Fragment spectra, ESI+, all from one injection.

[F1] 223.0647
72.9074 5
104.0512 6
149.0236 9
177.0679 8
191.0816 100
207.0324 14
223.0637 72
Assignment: No confident match or formula. tR 454 s.

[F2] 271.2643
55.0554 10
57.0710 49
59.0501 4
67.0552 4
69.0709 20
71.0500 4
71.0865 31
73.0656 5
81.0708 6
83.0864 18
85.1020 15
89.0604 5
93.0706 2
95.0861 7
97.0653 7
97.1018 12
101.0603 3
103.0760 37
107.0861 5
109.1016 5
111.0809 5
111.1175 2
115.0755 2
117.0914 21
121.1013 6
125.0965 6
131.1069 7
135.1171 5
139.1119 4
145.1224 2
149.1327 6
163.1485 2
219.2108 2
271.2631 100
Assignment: Likely formula C17H34O2 ([M+H]+, ion C17H35O2+). (p = 0.99). tR 456 s.
Annotated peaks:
  55.0554 C4H7+
  57.0710 C4H9+
  59.0501 C3H7O+
  67.0552 C5H7+
  69.0709 C5H9+
  71.0500 C4H7O+
  71.0865 C5H11+
  73.0656 C4H9O+ (loss of C13H26O)
  81.0708 C6H9+ (loss of C11H26O2)
  83.0864 C6H11+ (loss of C11H24O2)
  85.1020 C6H13+ (loss of C11H22O2)
  95.0861 C7H11+ (loss of C10H24O2)
  97.0653 C6H9O+ (loss of C11H26O)
  97.1018 C7H13+ (loss of C10H22O2)
  101.0603 C5H9O2+ (loss of C12H26)
  103.0760 C5H11O2+ (loss of C12H24)
  107.0861 C8H11+ (loss of C9H24O2)
  109.1016 C8H13+ (loss of C9H22O2)
  111.0809 C7H11O+ (loss of C10H24O)
  111.1175 C8H15+ (loss of C9H20O2)
  117.0914 C6H13O2+ (loss of C11H22)
  121.1013 C9H13+ (loss of C8H22O2)
  125.0965 C8H13O+ (loss of C9H22O)
  131.1069 C7H15O2+ (loss of C10H20)
  135.1171 C10H15+ (loss of C7H20O2)
  139.1119 C9H15O+ (loss of C8H20O)
  149.1327 C11H17+ (loss of C6H18O2)
  271.2631 C17H35O2+ (precursor)
Possible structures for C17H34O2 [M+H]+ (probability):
  Methyl hexadecanoate, CCCCCCCCCCCCCCCC(=O)OC, p=0.38
  something else, p=0.62

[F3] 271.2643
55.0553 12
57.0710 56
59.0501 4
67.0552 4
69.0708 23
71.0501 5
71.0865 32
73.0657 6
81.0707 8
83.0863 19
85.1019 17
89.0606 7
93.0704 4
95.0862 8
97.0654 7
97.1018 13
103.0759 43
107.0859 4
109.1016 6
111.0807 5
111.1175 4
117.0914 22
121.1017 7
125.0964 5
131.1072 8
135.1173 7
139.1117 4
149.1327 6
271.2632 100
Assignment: Likely formula C17H34O2 ([M+H]+, ion C17H35O2+). Class: Fatty Acyls. (p = 0.99). tR 457 s.
Annotated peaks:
  55.0553 C4H7+
  57.0710 C4H9+
  59.0501 C3H7O+
  67.0552 C5H7+
  69.0708 C5H9+
  71.0501 C4H7O+
  71.0865 C5H11+
  73.0657 C4H9O+ (loss of C13H26O)
  81.0707 C6H9+ (loss of C11H26O2)
  83.0863 C6H11+ (loss of C11H24O2)
  85.1019 C6H13+ (loss of C11H22O2)
  93.0704 C7H9+ (loss of C10H26O2)
  95.0862 C7H11+ (loss of C10H24O2)
  97.0654 C6H9O+ (loss of C11H26O)
  97.1018 C7H13+ (loss of C10H22O2)
  103.0759 C5H11O2+ (loss of C12H24)
  107.0859 C8H11+ (loss of C9H24O2)
  109.1016 C8H13+ (loss of C9H22O2)
  111.0807 C7H11O+ (loss of C10H24O)
  111.1175 C8H15+ (loss of C9H20O2)
  117.0914 C6H13O2+ (loss of C11H22)
  121.1017 C9H13+ (loss of C8H22O2)
  125.0964 C8H13O+ (loss of C9H22O)
  131.1072 C7H15O2+ (loss of C10H20)
  135.1173 C10H15+ (loss of C7H20O2)
  139.1117 C9H15O+ (loss of C8H20O)
  149.1327 C11H17+ (loss of C6H18O2)
  271.2632 C17H35O2+ (precursor)
Possible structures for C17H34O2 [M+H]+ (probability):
  Methyl hexadecanoate, CCCCCCCCCCCCCCCC(=O)OC, p=0.38
  something else, p=0.62

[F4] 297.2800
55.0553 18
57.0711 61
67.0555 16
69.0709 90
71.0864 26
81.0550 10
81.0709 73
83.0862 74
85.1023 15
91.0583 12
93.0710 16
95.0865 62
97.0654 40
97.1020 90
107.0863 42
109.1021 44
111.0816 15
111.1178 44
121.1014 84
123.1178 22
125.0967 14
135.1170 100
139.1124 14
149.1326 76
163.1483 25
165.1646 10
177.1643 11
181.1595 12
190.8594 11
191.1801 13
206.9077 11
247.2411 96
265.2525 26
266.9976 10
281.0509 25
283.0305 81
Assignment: Composition C19H37O2+; not identified further. (p = 1.00). tR 457 s.
Annotated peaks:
  55.0553 C4H7+
  57.0711 C4H9+
  67.0555 C5H7+
  69.0709 C5H9+
  71.0864 C5H11+
  81.0709 C6H9+
  83.0862 C6H11+
  85.1023 C6H13+
  93.0710 C7H9+
  95.0865 C7H11+
  97.0654 C6H9O+
  97.1020 C7H13+
  107.0863 C8H11+ (loss of C11H26O2)
  109.1021 C8H13+ (loss of C11H24O2)
  111.0816 C7H11O+ (loss of C12H26O)
  111.1178 C8H15+ (loss of C11H22O2)
  121.1014 C9H13+ (loss of C10H24O2)
  123.1178 C9H15+ (loss of C10H22O2)
  125.0967 C8H13O+ (loss of C11H24O)
  135.1170 C10H15+ (loss of C9H22O2)
  139.1124 C9H15O+ (loss of C10H22O)
  149.1326 C11H17+ (loss of C8H20O2)
  163.1483 C12H19+ (loss of C7H18O2)
  165.1646 C12H21+ (loss of C7H16O2)
  181.1595 C12H21O+ (loss of C7H16O)

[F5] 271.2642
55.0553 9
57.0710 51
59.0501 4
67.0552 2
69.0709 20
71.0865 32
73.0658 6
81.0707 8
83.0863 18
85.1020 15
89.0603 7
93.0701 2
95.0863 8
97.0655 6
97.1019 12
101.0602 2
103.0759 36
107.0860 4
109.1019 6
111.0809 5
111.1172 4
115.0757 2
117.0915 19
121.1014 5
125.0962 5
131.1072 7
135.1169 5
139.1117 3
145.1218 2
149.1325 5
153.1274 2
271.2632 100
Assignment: Likely formula C17H34O2 ([M+H]+, ion C17H35O2+). (p = 0.99). tR 459 s.
Annotated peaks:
  55.0553 C4H7+
  57.0710 C4H9+
  59.0501 C3H7O+
  69.0709 C5H9+
  71.0865 C5H11+
  73.0658 C4H9O+ (loss of C13H26O)
  81.0707 C6H9+ (loss of C11H26O2)
  83.0863 C6H11+ (loss of C11H24O2)
  85.1020 C6H13+ (loss of C11H22O2)
  93.0701 C7H9+ (loss of C10H26O2)
  95.0863 C7H11+ (loss of C10H24O2)
  97.0655 C6H9O+ (loss of C11H26O)
  97.1019 C7H13+ (loss of C10H22O2)
  103.0759 C5H11O2+ (loss of C12H24)
  107.0860 C8H11+ (loss of C9H24O2)
  109.1019 C8H13+ (loss of C9H22O2)
  111.0809 C7H11O+ (loss of C10H24O)
  111.1172 C8H15+ (loss of C9H20O2)
  117.0915 C6H13O2+ (loss of C11H22)
  121.1014 C9H13+ (loss of C8H22O2)
  125.0962 C8H13O+ (loss of C9H22O)
  131.1072 C7H15O2+ (loss of C10H20)
  135.1169 C10H15+ (loss of C7H20O2)
  139.1117 C9H15O+ (loss of C8H20O)
  149.1325 C11H17+ (loss of C6H18O2)
  271.2632 C17H35O2+ (precursor)
Possible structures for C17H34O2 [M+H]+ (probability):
  Methyl hexadecanoate, CCCCCCCCCCCCCCCC(=O)OC, p=0.38
  something else, p=0.62

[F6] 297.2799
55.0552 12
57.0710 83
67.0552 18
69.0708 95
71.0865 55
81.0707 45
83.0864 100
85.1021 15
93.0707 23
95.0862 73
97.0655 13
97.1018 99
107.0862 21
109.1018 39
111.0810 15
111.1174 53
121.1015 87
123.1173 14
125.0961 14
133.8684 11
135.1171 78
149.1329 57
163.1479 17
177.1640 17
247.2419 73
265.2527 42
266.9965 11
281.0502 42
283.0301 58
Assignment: Composition C19H37O2+; not identified further. (p = 1.00). tR 459 s.
Annotated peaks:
  55.0552 C4H7+
  57.0710 C4H9+
  67.0552 C5H7+
  69.0708 C5H9+
  71.0865 C5H11+
  81.0707 C6H9+
  83.0864 C6H11+
  85.1021 C6H13+
  93.0707 C7H9+
  95.0862 C7H11+
  97.0655 C6H9O+
  97.1018 C7H13+
  107.0862 C8H11+ (loss of C11H26O2)
  109.1018 C8H13+ (loss of C11H24O2)
  111.0810 C7H11O+ (loss of C12H26O)
  111.1174 C8H15+ (loss of C11H22O2)
  121.1015 C9H13+ (loss of C10H24O2)
  123.1173 C9H15+ (loss of C10H22O2)
  125.0961 C8H13O+ (loss of C11H24O)
  135.1171 C10H15+ (loss of C9H22O2)
  149.1329 C11H17+ (loss of C8H20O2)

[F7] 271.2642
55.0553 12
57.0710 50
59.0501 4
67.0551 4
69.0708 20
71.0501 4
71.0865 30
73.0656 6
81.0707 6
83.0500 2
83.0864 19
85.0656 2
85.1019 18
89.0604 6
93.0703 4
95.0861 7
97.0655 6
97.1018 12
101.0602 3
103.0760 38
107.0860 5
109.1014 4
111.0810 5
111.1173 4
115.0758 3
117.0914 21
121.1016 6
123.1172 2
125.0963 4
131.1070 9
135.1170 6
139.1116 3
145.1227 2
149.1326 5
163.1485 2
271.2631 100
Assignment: Likely formula C17H34O2 ([M+H]+, ion C17H35O2+). (p = 0.99). tR 460 s.
Annotated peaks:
  55.0553 C4H7+
  57.0710 C4H9+
  59.0501 C3H7O+
  67.0551 C5H7+
  69.0708 C5H9+
  71.0501 C4H7O+
  71.0865 C5H11+
  73.0656 C4H9O+ (loss of C13H26O)
  81.0707 C6H9+ (loss of C11H26O2)
  83.0864 C6H11+ (loss of C11H24O2)
  85.1019 C6H13+ (loss of C11H22O2)
  93.0703 C7H9+ (loss of C10H26O2)
  95.0861 C7H11+ (loss of C10H24O2)
  97.0655 C6H9O+ (loss of C11H26O)
  97.1018 C7H13+ (loss of C10H22O2)
  101.0602 C5H9O2+ (loss of C12H26)
  103.0760 C5H11O2+ (loss of C12H24)
  107.0860 C8H11+ (loss of C9H24O2)
  109.1014 C8H13+ (loss of C9H22O2)
  111.0810 C7H11O+ (loss of C10H24O)
  111.1173 C8H15+ (loss of C9H20O2)
  115.0758 C6H11O2+ (loss of C11H24)
  117.0914 C6H13O2+ (loss of C11H22)
  121.1016 C9H13+ (loss of C8H22O2)
  125.0963 C8H13O+ (loss of C9H22O)
  131.1070 C7H15O2+ (loss of C10H20)
  135.1170 C10H15+ (loss of C7H20O2)
  139.1116 C9H15O+ (loss of C8H20O)
  149.1326 C11H17+ (loss of C6H18O2)
  271.2631 C17H35O2+ (precursor)
Possible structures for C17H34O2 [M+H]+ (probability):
  Methyl hexadecanoate, CCCCCCCCCCCCCCCC(=O)OC, p=0.38
  something else, p=0.62

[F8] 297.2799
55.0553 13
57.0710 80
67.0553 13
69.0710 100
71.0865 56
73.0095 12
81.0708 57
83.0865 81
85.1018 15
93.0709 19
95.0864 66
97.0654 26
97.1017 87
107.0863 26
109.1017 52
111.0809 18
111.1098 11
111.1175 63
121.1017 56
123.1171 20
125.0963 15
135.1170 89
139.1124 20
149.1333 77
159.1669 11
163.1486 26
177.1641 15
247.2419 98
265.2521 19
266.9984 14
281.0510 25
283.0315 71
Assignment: Composition C19H37O2+; not identified further. (p = 1.00). tR 460 s.
Annotated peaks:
  55.0553 C4H7+
  57.0710 C4H9+
  67.0553 C5H7+
  69.0710 C5H9+
  71.0865 C5H11+
  81.0708 C6H9+
  83.0865 C6H11+
  85.1018 C6H13+
  93.0709 C7H9+
  95.0864 C7H11+
  97.0654 C6H9O+
  97.1017 C7H13+
  107.0863 C8H11+ (loss of C11H26O2)
  109.1017 C8H13+ (loss of C11H24O2)
  111.0809 C7H11O+ (loss of C12H26O)
  111.1175 C8H15+ (loss of C11H22O2)
  121.1017 C9H13+ (loss of C10H24O2)
  123.1171 C9H15+ (loss of C10H22O2)
  125.0963 C8H13O+ (loss of C11H24O)
  135.1170 C10H15+ (loss of C9H22O2)
  139.1124 C9H15O+ (loss of C10H22O)
  149.1333 C11H17+ (loss of C8H20O2)
  163.1486 C12H19+ (loss of C7H18O2)

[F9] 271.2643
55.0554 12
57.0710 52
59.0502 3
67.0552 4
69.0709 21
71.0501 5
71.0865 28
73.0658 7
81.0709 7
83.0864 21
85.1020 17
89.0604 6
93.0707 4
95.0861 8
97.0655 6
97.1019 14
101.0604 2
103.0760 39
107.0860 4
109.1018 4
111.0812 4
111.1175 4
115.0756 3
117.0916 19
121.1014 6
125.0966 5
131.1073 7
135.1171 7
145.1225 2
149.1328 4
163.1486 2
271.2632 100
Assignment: Likely formula C17H34O2 ([M+H]+, ion C17H35O2+). (p = 0.99). tR 462 s.
Annotated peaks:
  55.0554 C4H7+
  57.0710 C4H9+
  59.0502 C3H7O+
  67.0552 C5H7+
  69.0709 C5H9+
  71.0501 C4H7O+
  71.0865 C5H11+
  73.0658 C4H9O+ (loss of C13H26O)
  81.0709 C6H9+ (loss of C11H26O2)
  83.0864 C6H11+ (loss of C11H24O2)
  85.1020 C6H13+ (loss of C11H22O2)
  93.0707 C7H9+ (loss of C10H26O2)
  95.0861 C7H11+ (loss of C10H24O2)
  97.0655 C6H9O+ (loss of C11H26O)
  97.1019 C7H13+ (loss of C10H22O2)
  103.0760 C5H11O2+ (loss of C12H24)
  107.0860 C8H11+ (loss of C9H24O2)
  109.1018 C8H13+ (loss of C9H22O2)
  111.0812 C7H11O+ (loss of C10H24O)
  111.1175 C8H15+ (loss of C9H20O2)
  115.0756 C6H11O2+ (loss of C11H24)
  117.0916 C6H13O2+ (loss of C11H22)
  121.1014 C9H13+ (loss of C8H22O2)
  125.0966 C8H13O+ (loss of C9H22O)
  131.1073 C7H15O2+ (loss of C10H20)
  135.1171 C10H15+ (loss of C7H20O2)
  149.1328 C11H17+ (loss of C6H18O2)
  271.2632 C17H35O2+ (precursor)
Possible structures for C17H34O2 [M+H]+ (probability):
  Methyl hexadecanoate, CCCCCCCCCCCCCCCC(=O)OC, p=0.38
  something else, p=0.62

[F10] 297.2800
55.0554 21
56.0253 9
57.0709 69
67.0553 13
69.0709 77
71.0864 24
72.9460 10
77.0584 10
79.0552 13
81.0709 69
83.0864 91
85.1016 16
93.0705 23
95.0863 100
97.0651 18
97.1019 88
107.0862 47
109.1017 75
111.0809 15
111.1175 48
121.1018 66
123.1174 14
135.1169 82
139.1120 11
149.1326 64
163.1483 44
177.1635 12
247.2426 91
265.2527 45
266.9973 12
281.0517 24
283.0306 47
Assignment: Composition C19H37O2+; not identified further. (p = 1.00). tR 462 s.
Annotated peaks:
  55.0554 C4H7+
  57.0709 C4H9+
  67.0553 C5H7+
  69.0709 C5H9+
  71.0864 C5H11+
  79.0552 C6H7+
  81.0709 C6H9+
  83.0864 C6H11+
  85.1016 C6H13+
  93.0705 C7H9+
  95.0863 C7H11+
  97.0651 C6H9O+
  97.1019 C7H13+
  107.0862 C8H11+ (loss of C11H26O2)
  109.1017 C8H13+ (loss of C11H24O2)
  111.0809 C7H11O+ (loss of C12H26O)
  111.1175 C8H15+ (loss of C11H22O2)
  121.1018 C9H13+ (loss of C10H24O2)
  123.1174 C9H15+ (loss of C10H22O2)
  135.1169 C10H15+ (loss of C9H22O2)
  139.1120 C9H15O+ (loss of C10H22O)
  149.1326 C11H17+ (loss of C8H20O2)
  163.1483 C12H19+ (loss of C7H18O2)
  247.2426 C18H31+ (loss of CH6O2)

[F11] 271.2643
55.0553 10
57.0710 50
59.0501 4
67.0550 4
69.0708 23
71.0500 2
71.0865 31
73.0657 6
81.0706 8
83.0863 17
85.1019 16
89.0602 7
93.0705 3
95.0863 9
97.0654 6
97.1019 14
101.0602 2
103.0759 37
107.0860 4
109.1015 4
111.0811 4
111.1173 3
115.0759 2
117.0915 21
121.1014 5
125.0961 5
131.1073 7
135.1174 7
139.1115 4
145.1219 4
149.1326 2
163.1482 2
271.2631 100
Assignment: Likely formula C17H34O2 ([M+H]+, ion C17H35O2+). (p = 0.99). tR 463 s.
Annotated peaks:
  55.0553 C4H7+
  57.0710 C4H9+
  59.0501 C3H7O+
  67.0550 C5H7+
  69.0708 C5H9+
  71.0865 C5H11+
  73.0657 C4H9O+ (loss of C13H26O)
  81.0706 C6H9+ (loss of C11H26O2)
  83.0863 C6H11+ (loss of C11H24O2)
  85.1019 C6H13+ (loss of C11H22O2)
  93.0705 C7H9+ (loss of C10H26O2)
  95.0863 C7H11+ (loss of C10H24O2)
  97.0654 C6H9O+ (loss of C11H26O)
  97.1019 C7H13+ (loss of C10H22O2)
  103.0759 C5H11O2+ (loss of C12H24)
  107.0860 C8H11+ (loss of C9H24O2)
  109.1015 C8H13+ (loss of C9H22O2)
  111.0811 C7H11O+ (loss of C10H24O)
  111.1173 C8H15+ (loss of C9H20O2)
  115.0759 C6H11O2+ (loss of C11H24)
  117.0915 C6H13O2+ (loss of C11H22)
  121.1014 C9H13+ (loss of C8H22O2)
  125.0961 C8H13O+ (loss of C9H22O)
  131.1073 C7H15O2+ (loss of C10H20)
  135.1174 C10H15+ (loss of C7H20O2)
  271.2631 C17H35O2+ (precursor)
Possible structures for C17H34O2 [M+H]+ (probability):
  Methyl hexadecanoate, CCCCCCCCCCCCCCCC(=O)OC, p=0.38
  something else, p=0.62

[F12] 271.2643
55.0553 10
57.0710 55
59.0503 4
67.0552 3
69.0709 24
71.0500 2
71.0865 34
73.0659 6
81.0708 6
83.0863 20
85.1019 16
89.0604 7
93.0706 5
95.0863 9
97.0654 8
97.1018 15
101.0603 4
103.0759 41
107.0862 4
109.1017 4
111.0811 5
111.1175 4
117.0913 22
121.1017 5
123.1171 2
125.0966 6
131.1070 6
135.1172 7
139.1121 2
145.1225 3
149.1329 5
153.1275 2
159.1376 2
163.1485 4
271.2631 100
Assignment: Likely formula C17H34O2 ([M+H]+, ion C17H35O2+). (p = 0.99). tR 465 s.
Annotated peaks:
  55.0553 C4H7+
  57.0710 C4H9+
  59.0503 C3H7O+
  67.0552 C5H7+
  69.0709 C5H9+
  71.0865 C5H11+
  73.0659 C4H9O+ (loss of C13H26O)
  81.0708 C6H9+ (loss of C11H26O2)
  83.0863 C6H11+ (loss of C11H24O2)
  85.1019 C6H13+ (loss of C11H22O2)
  93.0706 C7H9+ (loss of C10H26O2)
  95.0863 C7H11+ (loss of C10H24O2)
  97.0654 C6H9O+ (loss of C11H26O)
  97.1018 C7H13+ (loss of C10H22O2)
  101.0603 C5H9O2+ (loss of C12H26)
  103.0759 C5H11O2+ (loss of C12H24)
  107.0862 C8H11+ (loss of C9H24O2)
  109.1017 C8H13+ (loss of C9H22O2)
  111.0811 C7H11O+ (loss of C10H24O)
  111.1175 C8H15+ (loss of C9H20O2)
  117.0913 C6H13O2+ (loss of C11H22)
  121.1017 C9H13+ (loss of C8H22O2)
  125.0966 C8H13O+ (loss of C9H22O)
  131.1070 C7H15O2+ (loss of C10H20)
  135.1172 C10H15+ (loss of C7H20O2)
  145.1225 C8H17O2+ (loss of C9H18)
  149.1329 C11H17+ (loss of C6H18O2)
  271.2631 C17H35O2+ (precursor)
Possible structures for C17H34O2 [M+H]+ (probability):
  Methyl hexadecanoate, CCCCCCCCCCCCCCCC(=O)OC, p=0.38
  something else, p=0.62

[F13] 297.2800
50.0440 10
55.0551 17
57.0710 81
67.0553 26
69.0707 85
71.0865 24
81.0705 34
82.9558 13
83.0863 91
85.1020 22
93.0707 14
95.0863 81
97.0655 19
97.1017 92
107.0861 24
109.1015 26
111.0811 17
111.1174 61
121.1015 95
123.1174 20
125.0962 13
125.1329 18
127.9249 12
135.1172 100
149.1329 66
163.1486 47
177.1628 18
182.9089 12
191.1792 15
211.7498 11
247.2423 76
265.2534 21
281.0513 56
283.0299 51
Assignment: Composition C19H37O2+; not identified further. Class: Fatty Acyls. (p = 1.00). tR 465 s.
Annotated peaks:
  55.0551 C4H7+
  57.0710 C4H9+
  67.0553 C5H7+
  69.0707 C5H9+
  71.0865 C5H11+
  81.0705 C6H9+
  83.0863 C6H11+
  85.1020 C6H13+
  93.0707 C7H9+
  95.0863 C7H11+
  97.0655 C6H9O+
  97.1017 C7H13+
  107.0861 C8H11+ (loss of C11H26O2)
  109.1015 C8H13+ (loss of C11H24O2)
  111.0811 C7H11O+ (loss of C12H26O)
  111.1174 C8H15+ (loss of C11H22O2)
  121.1015 C9H13+ (loss of C10H24O2)
  123.1174 C9H15+ (loss of C10H22O2)
  125.0962 C8H13O+ (loss of C11H24O)
  125.1329 C9H17+ (loss of C10H20O2)
  135.1172 C10H15+ (loss of C9H22O2)
  149.1329 C11H17+ (loss of C8H20O2)
  163.1486 C12H19+ (loss of C7H18O2)
  265.2534 C18H33O+ (loss of CH4O)

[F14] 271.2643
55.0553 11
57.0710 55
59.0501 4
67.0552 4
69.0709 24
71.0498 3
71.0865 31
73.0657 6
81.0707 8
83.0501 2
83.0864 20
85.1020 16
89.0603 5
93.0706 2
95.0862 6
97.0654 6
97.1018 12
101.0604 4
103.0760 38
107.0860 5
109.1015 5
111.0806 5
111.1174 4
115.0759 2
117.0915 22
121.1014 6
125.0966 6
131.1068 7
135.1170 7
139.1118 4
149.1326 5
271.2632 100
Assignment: Likely formula C17H34O2 ([M+H]+, ion C17H35O2+). (p = 0.99). tR 466 s.
Annotated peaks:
  55.0553 C4H7+
  57.0710 C4H9+
  59.0501 C3H7O+
  67.0552 C5H7+
  69.0709 C5H9+
  71.0498 C4H7O+
  71.0865 C5H11+
  73.0657 C4H9O+ (loss of C13H26O)
  81.0707 C6H9+ (loss of C11H26O2)
  83.0864 C6H11+ (loss of C11H24O2)
  85.1020 C6H13+ (loss of C11H22O2)
  95.0862 C7H11+ (loss of C10H24O2)
  97.0654 C6H9O+ (loss of C11H26O)
  97.1018 C7H13+ (loss of C10H22O2)
  101.0604 C5H9O2+ (loss of C12H26)
  103.0760 C5H11O2+ (loss of C12H24)
  107.0860 C8H11+ (loss of C9H24O2)
  109.1015 C8H13+ (loss of C9H22O2)
  111.0806 C7H11O+ (loss of C10H24O)
  111.1174 C8H15+ (loss of C9H20O2)
  117.0915 C6H13O2+ (loss of C11H22)
  121.1014 C9H13+ (loss of C8H22O2)
  125.0966 C8H13O+ (loss of C9H22O)
  131.1068 C7H15O2+ (loss of C10H20)
  135.1170 C10H15+ (loss of C7H20O2)
  139.1118 C9H15O+ (loss of C8H20O)
  149.1326 C11H17+ (loss of C6H18O2)
  271.2632 C17H35O2+ (precursor)
Possible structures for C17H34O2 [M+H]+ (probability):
  Methyl hexadecanoate, CCCCCCCCCCCCCCCC(=O)OC, p=0.38
  something else, p=0.62

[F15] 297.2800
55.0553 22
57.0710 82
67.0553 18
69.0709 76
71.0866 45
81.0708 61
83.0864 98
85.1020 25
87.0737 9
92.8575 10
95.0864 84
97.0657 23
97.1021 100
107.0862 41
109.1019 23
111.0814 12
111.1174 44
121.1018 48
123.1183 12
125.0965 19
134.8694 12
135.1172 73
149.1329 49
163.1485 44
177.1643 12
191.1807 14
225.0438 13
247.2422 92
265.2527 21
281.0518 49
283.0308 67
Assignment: Composition C19H37O2+; not identified further. (p = 1.00). tR 466 s.
Annotated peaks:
  55.0553 C4H7+
  57.0710 C4H9+
  67.0553 C5H7+
  69.0709 C5H9+
  71.0866 C5H11+
  81.0708 C6H9+
  83.0864 C6H11+
  85.1020 C6H13+
  95.0864 C7H11+
  97.0657 C6H9O+
  97.1021 C7H13+
  107.0862 C8H11+ (loss of C11H26O2)
  109.1019 C8H13+ (loss of C11H24O2)
  111.0814 C7H11O+ (loss of C12H26O)
  111.1174 C8H15+ (loss of C11H22O2)
  121.1018 C9H13+ (loss of C10H24O2)
  123.1183 C9H15+ (loss of C10H22O2)
  125.0965 C8H13O+ (loss of C11H24O)
  135.1172 C10H15+ (loss of C9H22O2)
  149.1329 C11H17+ (loss of C8H20O2)
  163.1485 C12H19+ (loss of C7H18O2)

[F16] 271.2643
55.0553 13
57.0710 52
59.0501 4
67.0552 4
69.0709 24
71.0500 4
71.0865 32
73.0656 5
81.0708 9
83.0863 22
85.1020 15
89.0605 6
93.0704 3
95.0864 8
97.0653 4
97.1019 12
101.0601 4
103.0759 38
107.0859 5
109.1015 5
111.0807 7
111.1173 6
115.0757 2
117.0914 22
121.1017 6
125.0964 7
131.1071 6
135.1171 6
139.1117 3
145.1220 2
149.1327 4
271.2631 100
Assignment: Likely formula C17H34O2 ([M+H]+, ion C17H35O2+). (p = 0.99). tR 468 s.
Annotated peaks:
  55.0553 C4H7+
  57.0710 C4H9+
  59.0501 C3H7O+
  67.0552 C5H7+
  69.0709 C5H9+
  71.0500 C4H7O+
  71.0865 C5H11+
  73.0656 C4H9O+ (loss of C13H26O)
  81.0708 C6H9+ (loss of C11H26O2)
  83.0863 C6H11+ (loss of C11H24O2)
  85.1020 C6H13+ (loss of C11H22O2)
  93.0704 C7H9+ (loss of C10H26O2)
  95.0864 C7H11+ (loss of C10H24O2)
  97.0653 C6H9O+ (loss of C11H26O)
  97.1019 C7H13+ (loss of C10H22O2)
  101.0601 C5H9O2+ (loss of C12H26)
  103.0759 C5H11O2+ (loss of C12H24)
  107.0859 C8H11+ (loss of C9H24O2)
  109.1015 C8H13+ (loss of C9H22O2)
  111.0807 C7H11O+ (loss of C10H24O)
  111.1173 C8H15+ (loss of C9H20O2)
  117.0914 C6H13O2+ (loss of C11H22)
  121.1017 C9H13+ (loss of C8H22O2)
  125.0964 C8H13O+ (loss of C9H22O)
  131.1071 C7H15O2+ (loss of C10H20)
  135.1171 C10H15+ (loss of C7H20O2)
  139.1117 C9H15O+ (loss of C8H20O)
  149.1327 C11H17+ (loss of C6H18O2)
  271.2631 C17H35O2+ (precursor)
Possible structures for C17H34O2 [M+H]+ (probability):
  Methyl hexadecanoate, CCCCCCCCCCCCCCCC(=O)OC, p=0.38
  something else, p=0.62

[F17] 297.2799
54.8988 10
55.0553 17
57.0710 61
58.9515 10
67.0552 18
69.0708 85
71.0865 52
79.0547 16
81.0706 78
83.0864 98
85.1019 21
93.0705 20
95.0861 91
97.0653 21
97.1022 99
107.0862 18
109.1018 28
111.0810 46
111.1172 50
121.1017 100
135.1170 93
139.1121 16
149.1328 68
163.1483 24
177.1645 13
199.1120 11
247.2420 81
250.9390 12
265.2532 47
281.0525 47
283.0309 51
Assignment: Composition C19H37O2+; not identified further. (p = 1.00). tR 468 s.
Annotated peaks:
  55.0553 C4H7+
  57.0710 C4H9+
  67.0552 C5H7+
  69.0708 C5H9+
  71.0865 C5H11+
  79.0547 C6H7+
  81.0706 C6H9+
  83.0864 C6H11+
  85.1019 C6H13+
  93.0705 C7H9+
  95.0861 C7H11+
  97.0653 C6H9O+
  97.1022 C7H13+
  107.0862 C8H11+ (loss of C11H26O2)
  109.1018 C8H13+ (loss of C11H24O2)
  111.0810 C7H11O+ (loss of C12H26O)
  111.1172 C8H15+ (loss of C11H22O2)
  121.1017 C9H13+ (loss of C10H24O2)
  135.1170 C10H15+ (loss of C9H22O2)
  139.1121 C9H15O+ (loss of C10H22O)
  149.1328 C11H17+ (loss of C8H20O2)
  163.1483 C12H19+ (loss of C7H18O2)
  265.2532 C18H33O+ (loss of CH4O)

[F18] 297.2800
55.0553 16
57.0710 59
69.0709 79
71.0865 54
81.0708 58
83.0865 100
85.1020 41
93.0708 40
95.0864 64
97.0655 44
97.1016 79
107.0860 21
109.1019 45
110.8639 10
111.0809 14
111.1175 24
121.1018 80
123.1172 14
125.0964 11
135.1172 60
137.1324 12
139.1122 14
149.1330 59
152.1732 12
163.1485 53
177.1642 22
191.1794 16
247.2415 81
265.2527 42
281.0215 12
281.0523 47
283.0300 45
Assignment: Composition C19H37O2+; not identified further. (p = 1.00). tR 469 s.
Annotated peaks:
  55.0553 C4H7+
  57.0710 C4H9+
  69.0709 C5H9+
  71.0865 C5H11+
  81.0708 C6H9+
  83.0865 C6H11+
  85.1020 C6H13+
  93.0708 C7H9+
  95.0864 C7H11+
  97.0655 C6H9O+
  97.1016 C7H13+
  107.0860 C8H11+ (loss of C11H26O2)
  109.1019 C8H13+ (loss of C11H24O2)
  111.0809 C7H11O+ (loss of C12H26O)
  111.1175 C8H15+ (loss of C11H22O2)
  121.1018 C9H13+ (loss of C10H24O2)
  123.1172 C9H15+ (loss of C10H22O2)
  125.0964 C8H13O+ (loss of C11H24O)
  135.1172 C10H15+ (loss of C9H22O2)
  137.1324 C10H17+ (loss of C9H20O2)
  139.1122 C9H15O+ (loss of C10H22O)
  149.1330 C11H17+ (loss of C8H20O2)
  163.1485 C12H19+ (loss of C7H18O2)

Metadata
Sample origin: Streptomyces coelicolor
Instrument: Diones UltiMate 3000
Study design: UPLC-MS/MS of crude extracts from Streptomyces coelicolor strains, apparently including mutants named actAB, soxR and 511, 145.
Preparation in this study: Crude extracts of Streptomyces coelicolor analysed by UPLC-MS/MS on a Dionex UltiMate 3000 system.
Data set: Streptomyces data August 2019
